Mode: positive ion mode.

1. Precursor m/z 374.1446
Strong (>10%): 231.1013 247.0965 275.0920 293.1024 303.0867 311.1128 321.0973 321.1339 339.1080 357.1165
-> Ion C16H24NO9+, likely [M+NH4]+ of C16H20O9; structure open. Eluted at 178 s.
Annotated peaks: 247.0965 = C14H15O4+; 275.0920 = C15H15O5+; 293.1024 = C15H17O6+; 303.0867 = C16H15O6+; 311.1128 = C15H19O7+; 321.0973 = C16H17O7+; 339.1080 = C16H19O8+

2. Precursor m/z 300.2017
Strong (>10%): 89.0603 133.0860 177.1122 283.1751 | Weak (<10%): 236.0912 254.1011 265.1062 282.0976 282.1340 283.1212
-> [M+NH4]+ of C12H26O7: Hexaethylene glycol, OCCOCCOCCOCCOCCOCCO. Likely class: Organooxygen compounds. Eluted at 171 s.
Annotated peaks: 89.0603 = C4H9O2+; 133.0860 = C6H13O3+
Ranked candidates for C12H26O7 [M+NH4]+: 0.94 Hexaethylene glycol, OCCOCCOCCOCCOCCOCCO; 0.06 not listed

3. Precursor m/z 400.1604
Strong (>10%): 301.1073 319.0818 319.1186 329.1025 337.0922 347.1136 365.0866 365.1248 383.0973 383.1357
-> Ion C18H26NO9+, likely [M+NH4]+ of C18H22O9; structure open. Eluted at 162 s.
Annotated peaks: 301.1073 = C17H17O5+; 319.0818 = C16H15O7+; 319.1186 = C17H19O6+; 329.1025 = C18H17O6+; 337.0922 = C16H17O8+; 347.1136 = C18H19O7+; 365.1248 = C18H21O8+; 383.1357 = C18H23O9+

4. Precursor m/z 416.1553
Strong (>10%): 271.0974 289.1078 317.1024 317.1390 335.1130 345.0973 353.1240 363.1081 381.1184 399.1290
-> Ion C18H26NO10+, likely [M+NH4]+ of C18H22O10; structure open. Eluted at 173 s.
Annotated peaks: 271.0974 = C16H15O4+; 289.1078 = C16H17O5+; 317.1024 = C17H17O6+; 335.1130 = C17H19O7+; 345.0973 = C18H17O7+; 353.1240 = C17H21O8+; 363.1081 = C18H19O8+; 381.1184 = C18H21O9+; 399.1290 = C18H23O10+

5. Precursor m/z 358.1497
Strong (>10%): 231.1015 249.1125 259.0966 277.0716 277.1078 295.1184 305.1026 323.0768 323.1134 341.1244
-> Ion formula C16H24NO8+; adduct and structure open. Eluted at 178 s.
Annotated peaks: 231.1015 = C14H15O3+; 249.1125 = C14H17O4+; 259.0966 = C15H15O4+; 277.0716 = C14H13O6+; 277.1078 = C15H17O5+; 295.1184 = C15H19O6+; 305.1026 = C16H17O6+; 323.1134 = C16H19O7+; 341.1244 = C16H21O8+

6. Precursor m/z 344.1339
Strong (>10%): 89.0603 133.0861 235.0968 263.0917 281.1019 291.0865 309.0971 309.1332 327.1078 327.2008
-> Ion C15H22NO8+, likely [M+NH4]+ of C15H18O8; structure open. Eluted at 175 s.
Annotated peaks: 89.0603 = C4H9O2+; 133.0861 = C6H13O3+; 235.0968 = C13H15O4+; 263.0917 = C14H15O5+; 291.0865 = C15H15O6+; 309.0971 = C15H17O7+; 327.1078 = C15H19O8+

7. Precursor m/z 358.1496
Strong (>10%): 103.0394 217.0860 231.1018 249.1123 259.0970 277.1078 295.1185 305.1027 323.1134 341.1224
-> Ion C16H24NO8+, likely [M+NH4]+ of C16H20O8; structure open. Eluted at 184 s.
Annotated peaks: 103.0394 = C4H7O3+; 217.0860 = C13H13O3+; 231.1018 = C14H15O3+; 249.1123 = C14H17O4+; 259.0970 = C15H15O4+; 277.1078 = C15H17O5+; 295.1185 = C15H19O6+; 305.1027 = C16H17O6+; 323.1134 = C16H19O7+

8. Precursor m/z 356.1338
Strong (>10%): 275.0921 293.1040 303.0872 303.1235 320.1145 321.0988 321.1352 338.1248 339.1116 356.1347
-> Ion formula C16H22NO8+; adduct and structure open. Eluted at 166 s.
Annotated peaks: 275.0921 = C15H15O5+; 293.1040 = C15H17O6+; 303.0872 = C16H15O6+; 320.1145 = C16H18NO6+; 321.0988 = C16H17O7+; 338.1248 = C16H20NO7+; 356.1347 = C16H22NO8+ precursor

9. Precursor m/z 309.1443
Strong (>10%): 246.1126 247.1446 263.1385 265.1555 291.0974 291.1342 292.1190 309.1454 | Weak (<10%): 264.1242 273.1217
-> Ion formula C15H21N2O5+; adduct and structure open. Eluted at 185 s.
Annotated peaks: 246.1126 = C14H16NO3+; 247.1446 = C14H19N2O2+; 264.1242 = C14H18NO4+; 265.1555 = C14H21N2O3+; 291.1342 = C15H19N2O4+; 292.1190 = C15H18NO5+; 309.1454 = C15H21N2O5+ precursor

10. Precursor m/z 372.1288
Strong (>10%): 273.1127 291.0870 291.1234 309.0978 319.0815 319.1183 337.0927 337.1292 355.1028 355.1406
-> Ion formula C16H22NO9+; adduct and structure open. Eluted at 166 s.
Annotated peaks: 291.0870 = C15H15O6+; 309.0978 = C15H17O7+; 319.0815 = C16H15O7+; 337.0927 = C16H17O8+; 355.1028 = C16H19O9+

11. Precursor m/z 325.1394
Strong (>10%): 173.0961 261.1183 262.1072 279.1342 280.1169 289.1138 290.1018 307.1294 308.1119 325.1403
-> Ion formula C15H21N2O6+; adduct and structure open. Eluted at 173 s.
Annotated peaks: 279.1342 = C14H19N2O4+; 307.1294 = C15H19N2O5+; 325.1403 = C15H21N2O6+ precursor

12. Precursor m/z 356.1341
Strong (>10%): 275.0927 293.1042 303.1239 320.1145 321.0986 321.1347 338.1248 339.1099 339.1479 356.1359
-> Ion formula C16H22NO8+; adduct and structure open. Eluted at 179 s.
Annotated peaks: 275.0927 = C15H15O5+; 320.1145 = C16H18NO6+; 321.0986 = C16H17O7+; 338.1248 = C16H20NO7+; 339.1099 = C16H19O8+; 356.1359 = C16H22NO8+ precursor

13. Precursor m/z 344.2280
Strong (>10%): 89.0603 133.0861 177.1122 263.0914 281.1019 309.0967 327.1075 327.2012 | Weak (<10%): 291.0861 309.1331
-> [M+NH4]+ of C14H30O8: heptaethylene glycol, OCCOCCOCCOCCOCCOCCOCCO, or an isomer much like it. Eluted at 183 s.
Annotated peaks: 89.0603 = C4H9O2+; 133.0861 = C6H13O3+; 177.1122 = C8H17O4+
Ranked candidates for C14H30O8 [M+NH4]+: 0.15 heptaethylene glycol, OCCOCCOCCOCCOCCOCCOCCO; 0.85 not listed

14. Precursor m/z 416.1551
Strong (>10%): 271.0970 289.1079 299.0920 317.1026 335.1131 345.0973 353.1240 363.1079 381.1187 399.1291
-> Ion C18H26NO10+, likely [M+NH4]+ of C18H22O10; structure open. Eluted at 167 s.
Annotated peaks: 271.0970 = C16H15O4+; 289.1079 = C16H17O5+; 299.0920 = C17H15O5+; 317.1026 = C17H17O6+; 335.1131 = C17H19O7+; 345.0973 = C18H17O7+; 353.1240 = C17H21O8+; 363.1079 = C18H19O8+; 381.1187 = C18H21O9+; 399.1291 = C18H23O10+

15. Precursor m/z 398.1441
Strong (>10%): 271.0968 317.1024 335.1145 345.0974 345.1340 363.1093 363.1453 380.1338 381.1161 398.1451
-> Ion formula C18H24NO9+; adduct and structure open. Eluted at 181 s.
Annotated peaks: 271.0968 = C16H15O4+; 317.1024 = C17H17O6+; 335.1145 = C17H19O7+; 345.0974 = C18H17O7+; 363.1093 = C18H19O8+; 398.1451 = C18H24NO9+ precursor

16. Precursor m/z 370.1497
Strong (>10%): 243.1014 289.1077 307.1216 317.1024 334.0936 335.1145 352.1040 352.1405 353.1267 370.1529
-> Ion formula C17H24NO8+; adduct and structure open. Eluted at 164 s.
Annotated peaks: 289.1077 = C16H17O5+; 317.1024 = C17H17O6+; 335.1145 = C17H19O7+; 352.1405 = C17H22NO7+; 370.1529 = C17H24NO8+ precursor

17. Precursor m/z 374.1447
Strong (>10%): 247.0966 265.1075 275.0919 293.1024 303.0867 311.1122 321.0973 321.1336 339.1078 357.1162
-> Ion C16H24NO9+, likely [M+NH4]+ of C16H20O9; structure open. Eluted at 184 s.
Annotated peaks: 247.0966 = C14H15O4+; 265.1075 = C14H17O5+; 275.0919 = C15H15O5+; 293.1024 = C15H17O6+; 303.0867 = C16H15O6+; 321.0973 = C16H17O7+; 339.1078 = C16H19O8+

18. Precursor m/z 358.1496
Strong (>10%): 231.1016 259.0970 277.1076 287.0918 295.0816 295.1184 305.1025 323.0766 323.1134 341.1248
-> Ion formula C16H24NO8+; adduct and structure open. Eluted at 165 s.
Annotated peaks: 231.1016 = C14H15O3+; 259.0970 = C15H15O4+; 277.1076 = C15H17O5+; 287.0918 = C16H15O5+; 295.0816 = C14H15O7+; 295.1184 = C15H19O6+; 305.1025 = C16H17O6+; 323.1134 = C16H19O7+; 341.1248 = C16H21O8+

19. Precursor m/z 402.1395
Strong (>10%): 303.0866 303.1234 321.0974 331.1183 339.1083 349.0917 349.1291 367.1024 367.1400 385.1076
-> Ion C17H24NO10+, likely [M+NH4]+ of C17H20O10; structure open. Eluted at 171 s.
Annotated peaks: 303.0866 = C16H15O6+; 321.0974 = C16H17O7+; 339.1083 = C16H19O8+; 367.1024 = C17H19O9+

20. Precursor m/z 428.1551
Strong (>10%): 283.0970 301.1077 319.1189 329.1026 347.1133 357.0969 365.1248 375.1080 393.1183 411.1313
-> Ion formula C19H26NO10+; adduct and structure open. Eluted at 164 s.
Annotated peaks: 283.0970 = C17H15O4+; 301.1077 = C17H17O5+; 319.1189 = C17H19O6+; 329.1026 = C18H17O6+; 347.1133 = C18H19O7+; 365.1248 = C18H21O8+; 375.1080 = C19H19O8+; 393.1183 = C19H21O9+; 411.1313 = C19H23O10+

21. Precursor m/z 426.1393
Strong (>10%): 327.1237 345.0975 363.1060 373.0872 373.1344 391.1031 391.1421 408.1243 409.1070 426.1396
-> Ion formula C19H24NO10+; adduct and structure open. This ion alone may not settle the call. Eluted at 167 s.
Annotated peaks: 345.0975 = C18H17O7+; 391.1031 = C19H19O9+; 426.1396 = C19H24NO10+ precursor

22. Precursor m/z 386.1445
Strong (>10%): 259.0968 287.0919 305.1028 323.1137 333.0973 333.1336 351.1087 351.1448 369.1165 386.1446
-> Ion formula C17H24NO9+; adduct and structure open. Eluted at 162 s.
Annotated peaks: 259.0968 = C15H15O4+; 287.0919 = C16H15O5+; 305.1028 = C16H17O6+; 323.1137 = C16H19O7+; 333.0973 = C17H17O7+; 351.1087 = C17H19O8+; 386.1446 = C17H24NO9+ precursor

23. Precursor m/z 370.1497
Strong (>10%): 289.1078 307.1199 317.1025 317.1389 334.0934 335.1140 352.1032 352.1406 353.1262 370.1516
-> Ion formula C17H24NO8+; adduct and structure open. Eluted at 178 s.
Annotated peaks: 289.1078 = C16H17O5+; 317.1025 = C17H17O6+; 335.1140 = C17H19O7+; 352.1406 = C17H22NO7+; 370.1516 = C17H24NO8+ precursor

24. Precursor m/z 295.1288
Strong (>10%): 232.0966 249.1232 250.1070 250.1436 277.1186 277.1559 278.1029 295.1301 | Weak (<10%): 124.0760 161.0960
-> Ion formula C14H19N2O5+; adduct and structure open. Eluted at 171 s.
Annotated peaks: 124.0760 = C7H10NO+; 161.0960 = C11H13O+; 277.1186 = C14H17N2O4+; 278.1029 = C14H16NO5+; 295.1301 = C14H19N2O5+ precursor

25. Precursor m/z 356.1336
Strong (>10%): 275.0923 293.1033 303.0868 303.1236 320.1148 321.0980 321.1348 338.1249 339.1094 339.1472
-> Ion formula C16H22NO8+; adduct and structure open. Eluted at 184 s.
Annotated peaks: 275.0923 = C15H15O5+; 293.1033 = C15H17O6+; 303.0868 = C16H15O6+; 320.1148 = C16H18NO6+; 321.0980 = C16H17O7+; 338.1249 = C16H20NO7+; 339.1094 = C16H19O8+

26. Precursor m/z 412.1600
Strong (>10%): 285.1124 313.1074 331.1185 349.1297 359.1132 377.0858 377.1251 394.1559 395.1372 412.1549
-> Ion C19H26NO9+, likely [M+NH4]+ of C19H22O9; structure open. Eluted at 179 s.
Annotated peaks: 285.1124 = C17H17O4+; 313.1074 = C18H17O5+; 331.1185 = C18H19O6+; 349.1297 = C18H21O7+; 359.1132 = C19H19O7+; 377.1251 = C19H21O8+

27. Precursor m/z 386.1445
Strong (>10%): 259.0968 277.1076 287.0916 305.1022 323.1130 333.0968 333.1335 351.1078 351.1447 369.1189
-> Ion formula C17H24NO9+; adduct and structure open. Eluted at 180 s.
Annotated peaks: 259.0968 = C15H15O4+; 277.1076 = C15H17O5+; 287.0916 = C16H15O5+; 305.1022 = C16H17O6+; 323.1130 = C16H19O7+; 351.1078 = C17H19O8+; 369.1189 = C17H21O9+

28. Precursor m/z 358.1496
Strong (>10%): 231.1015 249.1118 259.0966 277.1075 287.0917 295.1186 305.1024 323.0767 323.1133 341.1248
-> Ion formula C16H24NO8+; adduct and structure open. Eluted at 172 s.
Annotated peaks: 231.1015 = C14H15O3+; 259.0966 = C15H15O4+; 277.1075 = C15H17O5+; 287.0917 = C16H15O5+; 295.1186 = C15H19O6+; 305.1024 = C16H17O6+; 323.1133 = C16H19O7+; 341.1248 = C16H21O8+

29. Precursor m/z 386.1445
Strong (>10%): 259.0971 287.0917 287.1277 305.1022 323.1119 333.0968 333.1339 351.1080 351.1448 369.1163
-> Ion C17H24NO9+, likely [M+NH4]+ of C17H20O9; structure open. Eluted at 174 s.
Annotated peaks: 259.0971 = C15H15O4+; 287.0917 = C16H15O5+; 305.1022 = C16H17O6+; 351.1080 = C17H19O8+

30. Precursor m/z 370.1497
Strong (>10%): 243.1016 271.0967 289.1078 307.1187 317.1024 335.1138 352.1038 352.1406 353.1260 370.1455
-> Ion formula C17H24NO8+; adduct and structure open. Eluted at 185 s.
Annotated peaks: 243.1016 = C15H15O3+; 271.0967 = C16H15O4+; 289.1078 = C16H17O5+; 307.1187 = C16H19O6+; 317.1024 = C17H17O6+; 335.1138 = C17H19O7+; 352.1406 = C17H22NO7+

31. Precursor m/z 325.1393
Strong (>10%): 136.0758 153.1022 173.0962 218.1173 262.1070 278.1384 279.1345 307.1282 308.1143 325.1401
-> Ion formula C15H21N2O6+; adduct and structure open. Eluted at 186 s.
Annotated peaks: 136.0758 = C8H10NO+; 153.1022 = C8H13N2O+; 279.1345 = C14H19N2O4+; 308.1143 = C15H18NO6+; 325.1401 = C15H21N2O6+ precursor

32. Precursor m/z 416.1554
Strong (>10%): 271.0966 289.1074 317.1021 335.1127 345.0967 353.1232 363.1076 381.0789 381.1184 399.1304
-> Ion C18H26NO10+, likely [M+NH4]+ of C18H22O10; structure open. Eluted at 161 s.
Annotated peaks: 271.0966 = C16H15O4+; 289.1074 = C16H17O5+; 317.1021 = C17H17O6+; 335.1127 = C17H19O7+; 353.1232 = C17H21O8+; 363.1076 = C18H19O8+; 381.1184 = C18H21O9+; 399.1304 = C18H23O10+

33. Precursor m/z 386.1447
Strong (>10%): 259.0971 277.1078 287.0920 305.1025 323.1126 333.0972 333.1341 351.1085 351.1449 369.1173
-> Ion C17H24NO9+, likely [M+NH4]+ of C17H20O9; structure open. Eluted at 168 s.
Annotated peaks: 259.0971 = C15H15O4+; 277.1078 = C15H17O5+; 287.0920 = C16H15O5+; 305.1025 = C16H17O6+; 323.1126 = C16H19O7+; 333.0972 = C17H17O7+; 351.1085 = C17H19O8+

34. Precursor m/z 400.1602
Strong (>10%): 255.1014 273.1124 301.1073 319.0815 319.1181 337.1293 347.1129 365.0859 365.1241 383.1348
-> Ion C18H26NO9+, likely [M+NH4]+ of C18H22O9; structure open. Eluted at 183 s.
Annotated peaks: 273.1124 = C16H17O4+; 301.1073 = C17H17O5+; 319.0815 = C16H15O7+; 319.1181 = C17H19O6+; 337.1293 = C17H21O7+; 347.1129 = C18H19O7+; 365.1241 = C18H21O8+; 383.1348 = C18H23O9+

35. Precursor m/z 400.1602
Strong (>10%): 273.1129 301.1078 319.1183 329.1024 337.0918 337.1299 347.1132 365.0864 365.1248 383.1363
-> Ion C18H26NO9+, likely [M+NH4]+ of C18H22O9; structure open. Eluted at 169 s.
Annotated peaks: 273.1129 = C16H17O4+; 301.1078 = C17H17O5+; 319.1183 = C17H19O6+; 329.1024 = C18H17O6+; 337.1299 = C17H21O7+; 347.1132 = C18H19O7+; 365.1248 = C18H21O8+; 383.1363 = C18H23O9+

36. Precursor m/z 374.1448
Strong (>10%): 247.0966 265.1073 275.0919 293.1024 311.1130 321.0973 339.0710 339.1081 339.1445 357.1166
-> Ion C16H24NO9+, likely [M+NH4]+ of C16H20O9; structure open. Eluted at 166 s.
Annotated peaks: 247.0966 = C14H15O4+; 265.1073 = C14H17O5+; 275.0919 = C15H15O5+; 293.1024 = C15H17O6+; 311.1130 = C15H19O7+; 321.0973 = C16H17O7+; 339.1081 = C16H19O8+

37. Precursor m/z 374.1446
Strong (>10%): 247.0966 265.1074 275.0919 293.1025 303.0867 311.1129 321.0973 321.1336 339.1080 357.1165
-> Ion C16H24NO9+, likely [M+NH4]+ of C16H20O9; structure open. Eluted at 172 s.
Annotated peaks: 247.0966 = C14H15O4+; 265.1074 = C14H17O5+; 275.0919 = C15H15O5+; 293.1025 = C15H17O6+; 303.0867 = C16H15O6+; 311.1129 = C15H19O7+; 321.0973 = C16H17O7+; 339.1080 = C16H19O8+

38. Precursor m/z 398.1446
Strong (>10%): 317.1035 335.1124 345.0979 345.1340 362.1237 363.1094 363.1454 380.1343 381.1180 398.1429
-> Ion formula C18H24NO9+; adduct and structure open. Eluted at 164 s.
Annotated peaks: 317.1035 = C17H17O6+; 345.0979 = C18H17O7+; 362.1237 = C18H20NO7+; 363.1094 = C18H19O8+; 380.1343 = C18H22NO8+; 398.1429 = C18H24NO9+ precursor

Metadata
Source given for the study: environmental samples
Instrument: Q Exactive
Preparation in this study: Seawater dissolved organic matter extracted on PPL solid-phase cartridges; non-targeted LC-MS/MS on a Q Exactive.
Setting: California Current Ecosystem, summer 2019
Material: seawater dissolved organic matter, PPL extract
Extract: PPL solid-phase extraction
Title: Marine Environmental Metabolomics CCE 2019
